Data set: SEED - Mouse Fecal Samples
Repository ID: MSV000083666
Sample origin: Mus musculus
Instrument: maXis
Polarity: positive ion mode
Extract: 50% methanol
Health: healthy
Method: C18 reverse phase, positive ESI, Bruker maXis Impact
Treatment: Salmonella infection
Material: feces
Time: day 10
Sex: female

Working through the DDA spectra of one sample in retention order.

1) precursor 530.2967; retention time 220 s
{"peaks": [[70.0638,8,"C4H8N+"],[120.0792,6,"C8H10N+"],[127.0846,31,"C6H11N2O+"],[128.0879,2],[155.0794,48,"C7H11N2O2+"],[156.0815,4],[183.1467,4,"C10H19N2O+"],[217.1317,4],[229.1528,100,"C11H21N2O3+"],[230.1566,12],[245.1260,2],[274.1534,3],[284.1371,7,"C16H18N3O2+"],[302.1488,5],[376.2219,4],[450.2947,3]]}
Call: C27H40N5O6+; most likely C27H39N5O6 as [M+H]+. No structure assigned. Estimated probability 1.00.
Ranked candidates for C27H39N5O6 [M+H]+: 0.49 CCC(C)C(NC(=O)C1CCCN1C(=O)C(Cc1ccccc1)NC(=O)C1CCCN1C(=O)CN)C(=O)O | 0.21 CC(C)CC(NC(=O)C1CCCN1C(=O)C(Cc1ccccc1)NC(=O)C1CCCN1C(=O)CN)C(=O)O | 0.30 none of these

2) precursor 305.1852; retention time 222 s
{"peaks": [[93.0680,4,"C7H9+"],[95.0835,9,"C7H11+"],[106.0605,6],[108.0778,15],[109.0623,5,"C7H9O+ (C10H16N2O2 lost)"],[110.0694,12],[110.0938,6],[119.0838,5,"C9H11+ (C8H14N2O3 lost)"],[120.0809,6,"C8H10N+ (C9H15NO3 lost)"],[121.0858,14,"C5H13O3+ (C12H12N2 lost)"],[124.0726,19],[134.0945,5,"C9H12N+ (C8H13NO3 lost)"],[138.0910,24,"C8H12NO+ (C9H13NO2 lost)"],[149.0990,4],[159.1146,4,"C12H15+ (C5H10N2O3 lost)"],[162.0909,11,"C10H12NO+ (C7H13NO2 lost)"],[166.0834,21,"C9H12NO2+ (C8H13NO lost)"],[167.0940,8],[180.1010,100,"C10H14NO2+ (C7H11NO lost)"],[181.1030,8],[215.0911,5],[240.1404,5],[245.1639,15,"C15H21N2O+ (C2H4O2 lost)"],[246.1677,6],[258.1077,4],[303.0473,5]]}
Call: Composition C17H25N2O3+; not identified further. Estimated probability 0.98.

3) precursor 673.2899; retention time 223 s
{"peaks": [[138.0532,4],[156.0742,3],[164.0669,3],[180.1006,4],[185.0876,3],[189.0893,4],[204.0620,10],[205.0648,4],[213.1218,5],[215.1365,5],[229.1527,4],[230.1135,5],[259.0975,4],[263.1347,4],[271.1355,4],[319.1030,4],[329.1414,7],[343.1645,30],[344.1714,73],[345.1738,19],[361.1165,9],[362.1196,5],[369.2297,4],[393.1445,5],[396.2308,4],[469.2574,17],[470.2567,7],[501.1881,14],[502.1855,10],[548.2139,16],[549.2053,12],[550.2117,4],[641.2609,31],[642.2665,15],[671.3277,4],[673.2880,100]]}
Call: Unknown.

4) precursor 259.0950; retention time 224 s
{"peaks": [[79.0523,3],[93.0318,3],[105.0448,3],[107.0466,25],[111.0429,6,"C6H7O2+ (C9H8O2 lost)"],[121.0283,3],[133.0618,3],[139.0374,100,"C7H7O3+ (C8H8O lost)"],[140.0414,6],[153.0532,12,"C8H9O3+ (C7H6O lost)"],[189.0516,3],[205.0480,4],[227.0664,6,"C14H11O3+ (CH4O lost)"],[229.0460,14,"C13H9O4+ (C2H6 lost)"],[259.0934,9,"C15H15O4+ (precursor)"]]}
Call: C15H15O4+; most likely C15H14O4 as [M+H]+. No structure assigned. Estimated probability 0.88.
Ranked candidates for C15H14O4 [M+H]+: 0.13 Apigeniflavan, Oc1ccc(C2CCc3c(O)cc(O)cc3O2)cc1 | 0.11 5'-Hydroxyequol, Oc1ccc(C2COc3cc(O)cc(O)c3C2)cc1 | 0.76 none of these

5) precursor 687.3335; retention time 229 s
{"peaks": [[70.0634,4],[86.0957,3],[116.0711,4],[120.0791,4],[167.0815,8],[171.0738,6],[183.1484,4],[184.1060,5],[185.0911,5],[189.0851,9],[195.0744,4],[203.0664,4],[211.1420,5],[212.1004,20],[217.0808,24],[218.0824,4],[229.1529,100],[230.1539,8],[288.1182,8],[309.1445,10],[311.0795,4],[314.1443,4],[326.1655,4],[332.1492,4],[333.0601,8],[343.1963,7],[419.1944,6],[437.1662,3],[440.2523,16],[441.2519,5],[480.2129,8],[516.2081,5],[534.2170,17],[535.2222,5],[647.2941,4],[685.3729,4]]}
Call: Not annotated.

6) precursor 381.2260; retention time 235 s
{"peaks": [[84.0772,7],[95.0838,6,"C7H11+"],[105.0687,16,"C8H9+"],[106.0727,7],[108.0811,6],[109.1002,6,"C8H13+"],[120.0852,12],[121.0982,10],[131.0841,10,"C10H11+"],[133.0984,7,"C10H13+"],[137.0611,6],[143.0809,8],[147.1152,57,"C11H15+"],[148.1183,15],[149.0970,7],[157.0963,6],[159.1134,7],[165.1257,7,"C11H17O+"],[175.1100,100,"C12H15O+"],[176.1135,9],[177.1239,6],[183.0557,6],[193.0873,7],[193.1209,70,"C12H17O2+ (C9H16O4 lost)"],[194.1263,12],[199.1126,9],[208.0927,7],[223.1436,6],[241.1586,7],[252.1853,6],[254.0965,8],[272.1842,8],[281.1870,8,"C20H25O+ (CH8O5 lost)"],[295.1960,6],[345.2053,36,"C21H29O4+ (2 H2O lost)"],[363.2135,26,"C21H31O5+ (H2O lost)"]]}
Call: Composition C21H33O6+; not identified further. Estimated probability 0.99.

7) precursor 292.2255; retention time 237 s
{"peaks": [[93.0564,6],[95.0486,4,"C6H7O+ (C12H23NO lost)"],[95.0836,5,"C7H11+ (C11H19NO2 lost)"],[110.0712,4],[120.0767,5],[121.0976,9],[127.0351,5],[131.0842,10,"C10H11+ (C8H19NO2 lost)"],[135.0789,6,"C9H11O+ (C9H19NO lost)"],[145.1022,5],[176.1441,26],[177.1407,6],[201.1158,5],[204.1376,78,"C13H18NO+ (C5H12O lost)"],[205.1373,6],[222.1466,24,"C13H20NO2+ (C5H10 lost)"],[292.2257,100,"C18H30NO2+ (precursor)"]]}
Call: Composition C18H30NO2+; not identified further. Estimated probability 0.99.

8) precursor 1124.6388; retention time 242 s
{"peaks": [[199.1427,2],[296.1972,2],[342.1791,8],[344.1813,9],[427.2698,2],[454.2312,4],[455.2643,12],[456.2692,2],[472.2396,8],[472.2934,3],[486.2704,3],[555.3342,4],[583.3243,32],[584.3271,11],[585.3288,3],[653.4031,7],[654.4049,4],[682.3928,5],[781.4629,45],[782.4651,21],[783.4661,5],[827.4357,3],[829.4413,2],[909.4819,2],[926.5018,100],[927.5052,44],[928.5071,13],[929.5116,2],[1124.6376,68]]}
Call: No confident match or formula.

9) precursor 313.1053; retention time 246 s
{"peaks": [[105.0685,3],[107.0480,2],[124.0734,3],[133.1005,4,"C10H13+ (C8H4O5 lost)"],[149.0573,4],[167.0794,4],[182.1499,3],[211.0737,100,"C14H11O2+ (C4H6O3 lost)"],[212.0766,12],[213.1166,3],[225.0896,11,"C15H13O2+ (C3H4O3 lost)"],[239.1835,4],[253.0844,90,"C16H13O3+ (C2H4O2 lost)"],[253.1334,2],[254.0899,15],[269.2313,3],[271.0970,3],[295.1419,3],[311.1801,3]]}
Call: Composition C18H17O5+; not identified further. Estimated probability 0.98.

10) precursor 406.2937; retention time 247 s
{"peaks": [[93.0692,7,"C7H9+"],[95.0850,10,"C7H11+"],[105.0686,10,"C8H9+"],[107.0823,11],[119.0832,8,"C9H11+"],[121.0992,8,"C9H13+"],[123.0793,8,"C8H11O+"],[131.0830,10,"C10H11+"],[133.0993,10,"C10H13+"],[135.1135,9],[145.0997,17,"C11H13+"],[157.0991,7,"C12H13+"],[159.1159,15,"C12H15+"],[169.0835,10,"C9H13O3+"],[171.1145,8,"C13H15+"],[173.1286,5],[175.1082,8],[187.1481,9],[195.1359,11,"C12H19O2+"],[199.1465,11,"C15H19+"],[201.1649,5],[213.1597,7,"C16H21+ (C8H19NO4 lost)"],[215.1795,7],[246.1105,5],[252.1889,7],[253.1899,7],[335.2376,9],[343.2629,7],[353.2469,24,"C24H33O2+ (2 H2O + NH3 lost)"],[360.2869,10,"C23H38NO2+ (CH2O2 lost)"],[369.0662,7],[370.2701,11,"C24H36NO2+ (2 H2O lost)"],[371.2543,6,"C24H35O3+ (H2O + NH3 lost)"],[388.2830,82,"C24H38NO3+ (H2O lost)"],[389.2874,20],[406.2932,100,"C24H40NO4+ (precursor)"]]}
Call: Composition C24H40NO4+; not identified further. Estimated probability 0.93.

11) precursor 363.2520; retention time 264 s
{"peaks": [[95.0850,11,"C7H11+"],[105.0672,32],[107.0847,21,"C8H11+"],[119.0838,12,"C9H11+"],[121.0994,35,"C9H13+"],[131.0840,23,"C10H11+"],[133.0986,50,"C10H13+"],[135.1146,14,"C10H15+"],[145.0993,28,"C11H13+"],[147.1152,44,"C11H15+"],[157.0992,16,"C12H13+"],[159.1154,88,"C12H15+"],[160.1183,15],[161.1308,28,"C12H17+"],[167.1035,9,"C10H15O2+ (C12H20O2 lost)"],[171.1152,14,"C13H15+ (C9H20O4 lost)"],[173.1315,37,"C13H17+ (C9H18O4 lost)"],[175.1473,10,"C13H19+ (C9H16O4 lost)"],[177.1251,9,"C12H17O+ (C10H18O3 lost)"],[185.1306,11,"C14H17+ (C8H18O4 lost)"],[187.1456,12,"C14H19+ (C8H16O4 lost)"],[193.1208,9,"C12H17O2+ (C10H18O2 lost)"],[199.1465,13,"C15H19+ (C7H16O4 lost)"],[211.1444,9],[251.1777,12],[253.1932,89],[254.1978,28],[271.2036,43],[272.2062,9],[281.2251,28],[291.2111,11],[299.2362,32],[309.2198,22,"C22H29O+ (3 H2O lost)"],[327.2302,100,"C22H31O2+ (2 H2O lost)"],[328.2346,18],[345.2401,21,"C22H33O3+ (H2O lost)"]]}
Call: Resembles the [M+H]+ spectrum of a known compound (CC(CCC(=O)O)C1CCC2C3C(O)CC4CC(=O)CCC4(C)C3CCC12C, m/z 391.2843); the precursor differs by -C2H4. That gives C22H34O4 ([M+H]+). The formula is firmer than the structure.

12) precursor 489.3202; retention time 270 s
{"peaks": [[95.0833,20],[105.0676,24,"C8H9+"],[107.0836,20,"C8H11+"],[119.0828,35],[121.0992,21,"C9H13+"],[131.0817,31],[133.0995,29,"C10H13+"],[143.0828,20,"C11H11+"],[145.0999,47,"C11H13+"],[147.1156,28,"C11H15+"],[157.0994,45,"C12H13+"],[159.1153,55,"C12H15+"],[161.0937,18,"C11H13O+"],[161.1307,100,"C12H17+"],[171.1152,29,"C13H15+"],[173.1303,68,"C13H17+"],[175.1472,22,"C13H19+"],[177.1252,17,"C12H17O+"],[185.1311,33,"C14H17+"],[187.1478,36,"C14H19+"],[189.1269,16,"C13H17O+"],[189.1615,15,"C14H21+"],[201.1263,25,"C14H17O+"],[201.1620,23,"C15H21+"],[203.1406,21,"C14H19O+"],[205.1200,20,"C13H17O2+"],[207.1335,15],[215.1409,16,"C15H19O+"],[219.1368,15,"C14H19O2+"],[229.1585,16],[407.2921,17],[425.3044,22],[435.2877,20],[443.3189,18],[447.2736,15],[453.2961,15]]}
Call: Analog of Bridgesigenin A (CC1(CO)CC2C3=CCC4C5(C)CCC(O)C(C)(C)C5CCC4(C)C3(C)C3CC2(CC1O)C(=O)O3); mass difference +1.9793, +O -CH2. Ion C29H45O6+, neutral C29H44O6. The link is tentative.

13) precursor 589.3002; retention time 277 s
{"peaks": [[299.1379,30],[300.1418,6],[301.1508,2],[344.1707,2],[346.1913,4],[348.2065,5,"C15H30N3O6+"],[392.1943,3],[406.2130,6,"C29H28NO+ (C4H13N3O5 lost)"],[421.2361,4],[422.2398,2],[464.2174,26,"C31H30NO3+ (C2H11N3O3 lost)"],[465.2234,23,"C28H33O6+ (C5H8N4 lost)"],[466.2327,100],[467.2368,26],[468.2434,4],[589.3009,6,"C33H41N4O6+ (precursor)"]]}
Call: C33H41N4O6+; most likely C33H40N4O6 as [M+H]+. No structure assigned. Class: Tetrapyrroles and derivatives. Estimated probability 0.99.
Ranked candidates for C33H40N4O6 [M+H]+: 0.12 CC=C1C(=CC2=NC(=Cc3[nH]c(CC4NC(=O)C(CC)=C4C)c(C)c3CCC(=O)O)C(CCC(=O)O)=C2C)NC(=O)C1C (in silico) | 0.88 none of these

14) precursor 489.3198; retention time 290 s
{"peaks": [[95.0840,24,"C7H11+"],[119.0835,45,"C9H11+"],[121.0992,28,"C9H13+"],[131.0843,28,"C10H11+"],[133.0985,41,"C10H13+"],[135.1154,25,"C10H15+"],[145.0988,58,"C11H13+"],[147.1150,40,"C11H15+"],[149.0953,64,"C10H13O+"],[149.1308,25,"C11H17+"],[159.1143,61,"C12H15+"],[161.1298,81,"C12H17+"],[163.1468,22,"C12H19+"],[171.1148,32,"C13H15+"],[173.1309,100,"C13H17+"],[175.1086,23,"C12H15O+"],[175.1466,41,"C13H19+"],[177.1263,22,"C12H17O+"],[185.1304,47,"C14H17+"],[187.1466,87,"C14H19+"],[189.1259,27,"C13H17O+"],[191.1406,30,"C13H19O+"],[199.1458,36,"C15H19+"],[201.1618,40,"C15H21+"],[203.1405,25,"C14H19O+"],[205.1585,26],[207.1366,23,"C13H19O2+"],[217.1565,23,"C15H21O+"],[219.1353,30,"C14H19O2+"],[233.1516,51,"C15H21O2+"],[247.1665,24,"C16H23O2+"],[423.2902,34],[425.3040,51,"C28H41O3+ (CH2O2 + H2O lost)"],[441.2943,40,"C28H41O4+ (CH4O2 lost)"],[453.2975,25,"C29H41O4+ (2 H2O lost)"],[471.3092,29,"C29H43O5+ (H2O lost)"]]}
Call: C29H45O6+; most likely C29H44O6 as [M+H]+. No structure assigned. Estimated probability 0.74.
Ranked candidates for C29H44O6 [M+H]+: 0.30 CC1(C)CCC2(C(=O)O)CCC3=C(CCC4C3(C)CCC3C4(C)CC(O)C(O)C3(C)C(=O)O)C2C1 | 0.70 none of these

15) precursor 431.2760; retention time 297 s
{"peaks": [[81.0677,4],[93.0771,2],[105.0682,5,"C8H9+"],[107.0830,3],[119.0820,3],[121.0980,3],[133.0999,3,"C10H13+"],[134.0260,4],[136.0606,3],[145.0991,4,"C11H13+"],[147.1160,4,"C11H15+"],[149.1322,3,"C11H17+"],[151.1123,3],[159.1146,6,"C12H15+"],[161.1285,3],[173.1304,6,"C13H17+"],[193.1153,2],[195.1380,5],[199.1481,2],[201.1600,3],[213.1609,4],[227.1772,2,"C17H23+"],[243.1746,3],[245.1548,2],[253.1863,2],[254.2003,3],[255.2062,3],[275.2028,2],[319.2429,3,"C17H35O5+ (C7H5Na lost)"],[337.2482,5],[355.2611,16,"C24H35O2+ (H5NaO3 lost)"],[357.2729,2,"C22H38NaO2+ (C2H2O3 lost)"],[373.2715,4,"C24H37O3+ (H3NaO2 lost)"],[429.2241,3],[429.2662,3],[431.2757,100,"C24H40NaO5+ (precursor)"]]}
Call: Best ion formula, uncertain: C24H40NaO5+. Estimated probability 0.89.

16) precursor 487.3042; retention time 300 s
{"peaks": [[95.0838,24,"C7H11+"],[109.0989,23,"C8H13+"],[119.0835,53,"C9H11+"],[121.0993,24,"C9H13+"],[131.0839,27,"C10H11+"],[133.0996,49,"C10H13+"],[135.1132,18],[145.0994,64,"C11H13+"],[147.1151,46,"C11H15+"],[157.0997,56,"C12H13+"],[159.1150,79,"C12H15+"],[161.1309,80,"C12H17+"],[171.1149,57,"C13H15+"],[173.1298,100,"C13H17+"],[175.1463,41,"C13H19+"],[185.1298,54,"C14H17+"],[187.1456,91,"C14H19+"],[189.1260,29,"C13H17O+"],[189.1629,29,"C14H21+"],[191.1397,22,"C13H19O+"],[199.1465,65,"C15H19+"],[201.1266,24,"C14H17O+"],[201.1616,39,"C15H21+"],[203.1428,27],[213.1614,24,"C16H21+"],[215.1437,22],[217.1583,19,"C15H21O+"],[219.1369,25,"C14H19O2+"],[227.1756,20,"C17H23+"],[231.1355,42,"C15H19O2+"],[233.1522,40,"C15H21O2+"],[245.1522,49,"C16H21O2+"],[405.2785,51],[423.2898,36],[425.3058,26],[469.2955,31]]}
Call: Composition C29H43O6+; not identified further. Estimated probability 1.00.

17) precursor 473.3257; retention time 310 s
{"peaks": [[95.0845,30,"C7H11+"],[107.0839,38,"C8H11+"],[119.0842,57,"C9H11+"],[121.0993,48,"C9H13+"],[133.0999,46,"C10H13+"],[135.1146,37,"C10H15+"],[145.0997,64,"C11H13+"],[147.1146,58,"C11H15+"],[149.0944,44],[149.1296,62,"C11H17+"],[157.0998,34,"C12H13+"],[159.1147,75,"C12H15+"],[161.1305,63,"C12H17+"],[163.1463,35,"C12H19+"],[171.1145,29,"C13H15+"],[173.1318,91,"C13H17+"],[175.1471,54,"C13H19+"],[185.1307,74,"C14H17+"],[187.1476,100,"C14H19+"],[188.1510,25],[189.1278,30],[189.1611,37,"C14H21+"],[191.1412,91,"C13H19O+"],[199.1458,54,"C15H19+"],[201.1624,56,"C15H21+"],[205.1574,39],[213.1625,26,"C16H21+"],[217.1576,31,"C15H21O+"],[233.1497,35],[245.1524,30],[353.2470,28],[393.3116,26],[407.2920,27],[409.3133,26],[437.3023,31,"C29H41O3+ (2 H2O lost)"],[455.3176,33]]}
Call: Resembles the [M+H]+ spectrum of ilexgeninA (CC1CCC2(C(=O)O)CCC3(C)C(=CCC4C5(C)CCC(O)C(C)(C(=O)O)C5CCC43C)C2C1(C)O, m/z 503.3367); the precursor differs by -CH2O. Formula C29H44O5, [M+H]+. The scaffold is a hypothesis.

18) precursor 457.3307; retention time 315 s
{"peaks": [[95.0834,35,"C7H11+"],[105.0678,19,"C8H9+"],[107.0835,37,"C8H11+"],[109.1002,18,"C8H13+"],[119.0834,43,"C9H11+"],[121.0999,34,"C9H13+"],[131.0839,20,"C10H11+"],[133.0996,41,"C10H13+"],[135.1154,32,"C10H15+"],[145.1001,50,"C11H13+"],[147.1149,44,"C11H15+"],[149.1299,20,"C11H17+"],[157.0988,22,"C12H13+"],[159.1150,70,"C12H15+"],[161.1309,60,"C12H17+"],[163.1459,39,"C12H19+"],[171.1155,36,"C13H15+"],[173.1308,59,"C13H17+"],[175.1461,54,"C13H19+"],[177.1619,17,"C13H21+"],[185.1313,39,"C14H17+"],[187.1465,100,"C14H19+"],[189.1619,50,"C14H21+"],[199.1467,32,"C15H19+"],[201.1622,47,"C15H21+"],[203.1414,20,"C14H19O+"],[205.1568,21],[213.1613,23,"C16H21+"],[227.1773,41,"C17H23+"],[231.1364,21,"C15H19O2+"],[233.1530,39],[259.1676,20],[273.1837,24],[393.3154,21],[421.3084,23,"C29H41O2+ (2 H2O lost)"],[439.3203,33]]}
Call: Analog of Dumortierigenin (CC1(C)CC(O)C23CC(OC2=O)C2(C)C(=CCC4C5(C)CCC(O)C(C)(C)C5CCC42C)C3C1); mass difference -14.0157, -CH2. That gives C29H44O4 ([M+H]+). Treat the relationship as a lead only.
